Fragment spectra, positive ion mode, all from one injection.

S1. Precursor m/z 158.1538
57.0702 <9> <C4H9+>
64.9777 <2>
66.9630 <1>
71.0856 <4> <C5H11+>
74.0600 <7> <C3H8NO+>
74.9961 <1>
76.9329 <2>
79.0267 <1>
88.0756 <15> <C4H10NO+>
90.9764 <2>
102.0912 <26> <C5H12NO+>
115.9634 <1>
116.1070 <1> <C6H14NO+>
117.9590 <4>
125.0022 <1>
135.9701 <1>
143.8779 <1>
158.1537 <100> <C9H20NO+ (precursor)>
Annotation: C9H20NO+; most likely C9H19NO as [M+H]+. No structure assigned. Retention 4.6 min.

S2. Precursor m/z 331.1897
59.0493 <4>
145.0650 <5> <C10H9O+>
159.0804 <6> <C11H11O+>
203.1062 <100> <C13H15O2+>
204.1084 <6>
331.1895 <75> <C20H27O4+ (precursor)>
Annotation: Ion formula C20H27O4+; adduct and structure open. Retention 4.6 min.

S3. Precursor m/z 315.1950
62.9813 <2>
68.0818 <2>
73.9162 <2>
93.0698 <5> <C7H9+>
95.0854 <4> <C7H11+>
145.1008 <27> <C11H13+>
195.1165 <3> <C15H15+>
209.1316 <5> <C16H17+>
211.1472 <3> <C16H19+>
236.1557 <5> <C18H20+•>
251.1785 <14> <C19H23+>
261.1659 <2>
269.1891 <4> <C19H25O+>
282.1603 <3> <C19H22O2+•>
297.1833 <12>
315.1949 <100> <C20H27O3+ (precursor)>
Annotation: Ion formula C20H27O3+; adduct and structure open. Retention 4.4 min.
Chance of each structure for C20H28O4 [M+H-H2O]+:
  CC(C)(O)c1ccc2c(c1)C(O)CC1C(C)(C(=O)O)CCCC21C, p=26%
  not listed, p=74%

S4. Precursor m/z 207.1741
81.0702 <13> <C6H9+>
84.9595 <13>
95.0856 <10> <C7H11+>
109.1010 <11> <C8H13+>
109.9268 <7>
119.0853 <10> <C9H11+>
133.0288 <8>
133.1012 <11> <C10H13+>
151.0876 <7>
189.1632 <43> <C14H21+>
207.1746 <100> <C14H23O+ (precursor)>
Annotation: Ion formula C14H23O+; adduct and structure open. Retention 4.6 min.

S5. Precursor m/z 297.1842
93.0702 <4> <C7H9+>
121.8815 <3>
131.0851 <4> <C10H11+>
134.1661 <4>
145.1011 <60> <C11H13+>
154.1688 <4>
157.1005 <5> <C12H13+>
185.2121 <4>
195.1167 <20> <C15H15+>
209.1325 <7> <C16H17+>
211.1478 <5> <C16H19+>
232.9290 <4>
236.1556 <17> <C18H20+•>
237.1652 <5>
250.9383 <5>
251.1780 <28>
282.1606 <18> <C19H22O2+•>
297.1841 <100> <C20H25O2+ (precursor)>
Annotation: Ion formula C20H25O2+; adduct and structure open. Class: Prenol lipids. Retention 4.4 min.

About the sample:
Sample origin: Mus musculus
MS platform: Q Exactive
Study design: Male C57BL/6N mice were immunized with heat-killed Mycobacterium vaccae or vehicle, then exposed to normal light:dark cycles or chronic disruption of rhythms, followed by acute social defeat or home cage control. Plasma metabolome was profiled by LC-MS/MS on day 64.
Social defeat: yes
Material: blood plasma
Method: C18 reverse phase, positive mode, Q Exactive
Setting: chronic disruption of rhythms
Treatment: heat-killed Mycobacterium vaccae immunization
Time: day 64
Latitude and longitude as deposited: 40.10 N, 107.25 W
Strain: C57BL/6N
Dataset: ONR Primary - plasma
